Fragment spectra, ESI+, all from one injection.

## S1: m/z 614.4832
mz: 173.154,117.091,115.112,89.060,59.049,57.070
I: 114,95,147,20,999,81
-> C31H68NO10+; most likely C31H64O10 as [M+NH4]+. No structure assigned. Likely class: Organooxygen compounds. RT 20.0 min.
Peak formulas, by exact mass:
  57.070: C4H9+
  59.049: C3H7O+
  115.112: C7H15O+
  117.091: C6H13O2+
  173.154: C10H21O2+
Chance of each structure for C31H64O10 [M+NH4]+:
  CCCCOCC(C)OCC(C)OCC(C)OCC(C)OCC(C)OCC(C)OCC(C)OCC(C)OCC(C)O 46%
  CCCCOC(C)COC(C)COC(C)COC(C)COC(C)COC(C)COC(C)COC(C)COC(C)CO 9%
  something else 45%

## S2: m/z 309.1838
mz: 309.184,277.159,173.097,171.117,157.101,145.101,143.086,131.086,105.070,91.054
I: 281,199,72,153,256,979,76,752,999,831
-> Composition C21H25O2+; not identified further. RT 20.2 min.
Peak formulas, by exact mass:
  91.054: C7H7+
  105.070: C8H9+
  131.086: C10H11+
  143.086: C11H11+
  145.101: C11H13+
  157.101: C12H13+
  171.117: C13H15+
  173.097: C12H13O+
  277.159: C20H21O+ (CH4O lost)
  309.184: precursor

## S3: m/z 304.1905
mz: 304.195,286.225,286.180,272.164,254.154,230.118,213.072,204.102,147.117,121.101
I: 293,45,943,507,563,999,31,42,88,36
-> Composition C18H26NO3+; not identified further. RT 19.6 min.
Peak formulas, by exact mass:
  147.117: C11H15+
  204.102: C12H14NO2+
  230.118: C14H16NO2+ (C4H10O lost)
  254.154: C17H20NO+ (CH6O2 lost)
  272.164: C17H22NO2+ (CH4O lost)
  286.180: C18H24NO2+ (H2O lost)
  304.195: precursor

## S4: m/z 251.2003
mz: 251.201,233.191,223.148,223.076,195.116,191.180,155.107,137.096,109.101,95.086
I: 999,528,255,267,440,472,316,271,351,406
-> Composition C16H27O2+; not identified further. RT 19.6 min.
Peak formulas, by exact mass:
  95.086: C7H11+
  109.101: C8H13+
  137.096: C9H13O+
  155.107: C9H15O2+ (C7H12 lost)
  191.180: C14H23+ (C2H4O2 lost)
  233.191: C16H25O+ (H2O lost)
  251.201: precursor

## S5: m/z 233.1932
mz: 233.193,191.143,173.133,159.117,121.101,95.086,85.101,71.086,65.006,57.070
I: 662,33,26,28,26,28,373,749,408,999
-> C13H29OS+; most likely C13H28OS as [M+H]+. No structure assigned. RT 20.0 min.
Peak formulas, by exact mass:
  57.070: C4H9+
  65.006: CH5OS+
  71.086: C5H11+
  85.101: C6H13+
  233.193: precursor
Chance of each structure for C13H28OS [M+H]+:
  1-methylsulfinyldodecane, CCCCCCCCCCCCS(C)=O 47%
  something else 53%

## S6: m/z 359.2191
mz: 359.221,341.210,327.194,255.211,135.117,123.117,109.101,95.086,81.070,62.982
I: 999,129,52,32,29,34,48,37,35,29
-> C20H32NaO4+; most likely C20H32O4 as [M+Na]+. No structure assigned. RT 19.1 min.
Peak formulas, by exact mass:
  81.070: C6H9+
  95.086: C7H11+
  109.101: C8H13+
  123.117: C9H15+
  135.117: C10H15+
  255.211: C19H27+
  327.194: C19H28NaO3+ (CH4O lost)
  341.210: C20H30NaO3+ (H2O lost)
  359.221: precursor

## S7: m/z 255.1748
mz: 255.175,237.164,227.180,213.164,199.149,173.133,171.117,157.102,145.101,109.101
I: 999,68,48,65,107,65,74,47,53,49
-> Composition C18H23O+; not identified further. RT 20.0 min.
Peak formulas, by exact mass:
  109.101: C8H13+
  145.101: C11H13+
  157.102: C12H13+ (C6H10O lost)
  171.117: C13H15+ (C5H8O lost)
  173.133: C13H17+ (C5H6O lost)
  199.149: C15H19+ (C3H4O lost)
  213.164: C16H21+ (C2H2O lost)
  227.180: C17H23+ (CO lost)
  237.164: C18H21+ (H2O lost)
  255.175: precursor

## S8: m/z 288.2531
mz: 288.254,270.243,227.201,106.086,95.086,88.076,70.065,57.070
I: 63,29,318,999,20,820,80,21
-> Level 2: Lauryl diethanolamide | C16H33NO3 | [M+H]+ | CCCCCCCCCCCC(=O)N(CCO)CCO Chain isomers are possible. Belongs to Lipids and lipid-like molecules / Fatty Acyls. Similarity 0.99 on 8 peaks. RT 19.3 min.
Peak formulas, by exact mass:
  70.065: C4H8N+
  88.076: C4H10NO+
  95.086: C7H11+
  106.086: C4H12NO2+
  227.201: C14H27O2+ (C2H7NO lost)
  270.243: C16H32NO2+ (H2O lost)
  288.254: precursor

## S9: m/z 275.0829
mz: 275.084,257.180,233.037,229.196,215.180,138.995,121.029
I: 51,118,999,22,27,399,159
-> C16H16ClO2+; most likely C16H15ClO2 as [M+H]+. No structure assigned. Likely class: Benzene and substituted derivatives. RT 19.5 min.
Peak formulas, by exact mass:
  121.029: C7H5O2+
  138.995: C7H4ClO+
  233.037: C13H10ClO2+ (C3H6 lost)
  275.084: precursor
Chance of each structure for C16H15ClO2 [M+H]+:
  (4-chlorophenyl)-(4-propan-2-yloxyphenyl)methanone, CC(C)Oc1ccc(C(=O)c2ccc(Cl)cc2)cc1 30%
  (3-chlorophenyl)-(4-propan-2-yloxyphenyl)methanone, CC(C)Oc1ccc(C(=O)c2cccc(Cl)c2)cc1 24%
  (2-chlorophenyl)-(4-propan-2-yloxyphenyl)methanone, CC(C)Oc1ccc(C(=O)c2ccccc2Cl)cc1 12%
  something else 34%

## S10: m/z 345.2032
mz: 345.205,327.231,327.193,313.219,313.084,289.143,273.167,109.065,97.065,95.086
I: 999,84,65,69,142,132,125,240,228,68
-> C19H30NaO4+; most likely C19H30O4 as [M+Na]+. No structure assigned. RT 19.4 min.
Peak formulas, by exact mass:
  95.086: C7H11+
  97.065: C6H9O+
  109.065: C7H9O+
  327.193: C19H28NaO3+ (H2O lost)
  345.205: precursor

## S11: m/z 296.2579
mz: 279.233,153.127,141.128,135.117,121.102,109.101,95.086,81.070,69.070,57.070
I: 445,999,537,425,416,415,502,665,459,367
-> Composition C18H34NO2+; not identified further. RT 19.5 min.
Peak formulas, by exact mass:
  57.070: C4H9+
  69.070: C5H9+
  81.070: C6H9+
  95.086: C7H11+
  109.101: C8H13+
  121.102: C9H13+
  135.117: C10H15+
  141.128: C9H17O+
  153.127: C10H17O+
  279.233: C18H31O2+ (NH3 lost)

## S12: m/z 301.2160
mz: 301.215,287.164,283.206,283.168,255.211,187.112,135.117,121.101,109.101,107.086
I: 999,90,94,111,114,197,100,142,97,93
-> Composition C20H29O2+; not identified further. RT 19.4 min.
Peak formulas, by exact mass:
  107.086: C8H11+
  109.101: C8H13+
  121.101: C9H13+
  135.117: C10H15+
  187.112: C13H15O+
  255.211: C19H27+ (CH2O2 lost)
  283.206: C20H27O+ (H2O lost)
  301.215: precursor

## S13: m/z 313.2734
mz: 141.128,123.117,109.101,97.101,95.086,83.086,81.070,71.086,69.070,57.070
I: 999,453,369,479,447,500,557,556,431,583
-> Composition C19H37O3+; not identified further. Likely class: Fatty Acyls. RT 20.3 min.
Peak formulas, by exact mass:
  57.070: C4H9+
  69.070: C5H9+
  71.086: C5H11+
  81.070: C6H9+
  83.086: C6H11+
  95.086: C7H11+
  97.101: C7H13+
  109.101: C8H13+
  123.117: C9H15+
  141.128: C9H17O+

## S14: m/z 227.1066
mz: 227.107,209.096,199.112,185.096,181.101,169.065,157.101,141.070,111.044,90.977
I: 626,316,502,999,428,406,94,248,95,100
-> Composition C15H15O2+; not identified further. RT 19.2 min.
Peak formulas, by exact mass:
  111.044: C6H7O2+
  141.070: C11H9+ (C4H6O2 lost)
  157.101: C12H13+ (C3H2O2 lost)
  169.065: C12H9O+ (C3H6O lost)
  181.101: C14H13+ (CH2O2 lost)
  185.096: C13H13O+ (C2H2O lost)
  199.112: C14H15O+ (CO lost)
  209.096: C15H13O+ (H2O lost)
  227.107: precursor

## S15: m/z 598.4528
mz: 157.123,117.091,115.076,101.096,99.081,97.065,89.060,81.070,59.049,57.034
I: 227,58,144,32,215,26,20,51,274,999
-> C30H64NO10+; most likely C30H60O10 as [M+NH4]+. No structure assigned. Likely class: Organooxygen compounds. RT 19.3 min.
Peak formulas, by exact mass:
  57.034: C3H5O+
  59.049: C3H7O+
  81.070: C6H9+
  99.081: C6H11O+
  115.076: C6H11O2+
  117.091: C6H13O2+
  157.123: C9H17O2+
Chance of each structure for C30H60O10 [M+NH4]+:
  C=CCOCC(C)OCC(C)OCC(C)OCC(C)OCC(C)OCC(C)OCC(C)OCC(C)OCC(C)O (in silico) 18%
  C=CCOC(C)COC(C)COC(C)COC(C)COC(C)COC(C)COC(C)COC(C)COC(C)CO (in silico) 5%
  something else 77%

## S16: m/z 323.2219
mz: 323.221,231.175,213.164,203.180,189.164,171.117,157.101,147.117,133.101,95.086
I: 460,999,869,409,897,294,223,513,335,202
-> Composition C19H31O4+; not identified further. RT 19.2 min.
Peak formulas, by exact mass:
  95.086: C7H11+
  133.101: C10H13+
  147.117: C11H15+
  157.101: C12H13+
  171.117: C13H15+
  189.164: C14H21+
  203.180: C15H23+
  213.164: C16H21+
  231.175: C16H23O+ (C3H8O3 lost)
  323.221: precursor

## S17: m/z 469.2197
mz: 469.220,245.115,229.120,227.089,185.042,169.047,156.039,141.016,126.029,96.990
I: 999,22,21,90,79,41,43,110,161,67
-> C25H34NaO7+; most likely C25H34O7 as [M+Na]+. No structure assigned. RT 19.8 min.
Peak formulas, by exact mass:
  96.990: C2H2NaO3+
  141.016: C4H6NaO4+
  169.047: C6H10NaO4+
  185.042: C6H10NaO5+
  227.089: C9H16NaO5+
  229.120: C13H18NaO2+
  245.115: C13H18NaO3+
  469.220: precursor

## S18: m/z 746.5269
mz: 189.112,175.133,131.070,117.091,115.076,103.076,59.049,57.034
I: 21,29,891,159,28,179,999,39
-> C36H76NO14+; most likely C36H72O14 as [M+NH4]+. No structure assigned. Likely class: Organooxygen compounds. RT 19.0 min.
Peak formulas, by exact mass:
  59.049: C3H7O+
  103.076: C5H11O2+
  117.091: C6H13O2+
  131.070: C6H11O3+
Chance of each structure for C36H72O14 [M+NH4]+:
  CC(O)COC(C)COC(C)COC(C)COC(C)COC(C)COC(C)COC(C)COC(C)COC(C)COC(C)COCCC(=O)O 16%
  something else 84%

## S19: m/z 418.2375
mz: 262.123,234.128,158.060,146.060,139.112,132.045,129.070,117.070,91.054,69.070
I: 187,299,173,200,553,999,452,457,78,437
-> Ion formula probably C27H32NO3+. RT 19.7 min.
Peak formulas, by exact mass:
  69.070: C5H9+
  91.054: C7H7+
  117.070: C9H9+
  129.070: C10H9+
  132.045: C8H6NO+
  139.112: C9H15O+
  146.060: C9H8NO+
  158.060: C10H8NO+
  234.128: C17H16N+
  262.123: C18H16NO+
Chance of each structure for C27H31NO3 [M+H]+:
  Asocainol, COc1ccc2c(c1)-c1c(ccc(OC)c1O)CC(CCc1ccccc1)N(C)CC2 44%
  Cc1cc2c(cc1C(=NO)c1ccc(C3C(=O)CCC3=O)cc1)C(C)(C)CCC2(C)C 7%
  something else 49%

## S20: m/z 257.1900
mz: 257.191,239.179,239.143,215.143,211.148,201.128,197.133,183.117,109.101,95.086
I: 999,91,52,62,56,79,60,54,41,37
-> Composition C18H25O+; not identified further. RT 19.2 min.
Peak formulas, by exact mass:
  95.086: C7H11+
  109.101: C8H13+
  183.117: C14H15+ (C4H10O lost)
  197.133: C15H17+ (C3H8O lost)
  201.128: C14H17O+ (C4H8 lost)
  211.148: C16H19+ (C2H6O lost)
  215.143: C15H19O+ (C3H6 lost)
  239.179: C18H23+ (H2O lost)
  257.191: precursor

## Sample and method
MS platform: Q Exactive HF
Preparation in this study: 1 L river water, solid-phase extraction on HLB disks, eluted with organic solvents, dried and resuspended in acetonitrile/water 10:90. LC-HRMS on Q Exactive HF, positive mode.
Sample metadata: material: river surface water; setting: river, Luxembourg monitoring; method: LC-HRMS Q Exactive HF, positive mode; extract: solid-phase extraction (HLB disk), acetonitrile/water 10:90
Dataset: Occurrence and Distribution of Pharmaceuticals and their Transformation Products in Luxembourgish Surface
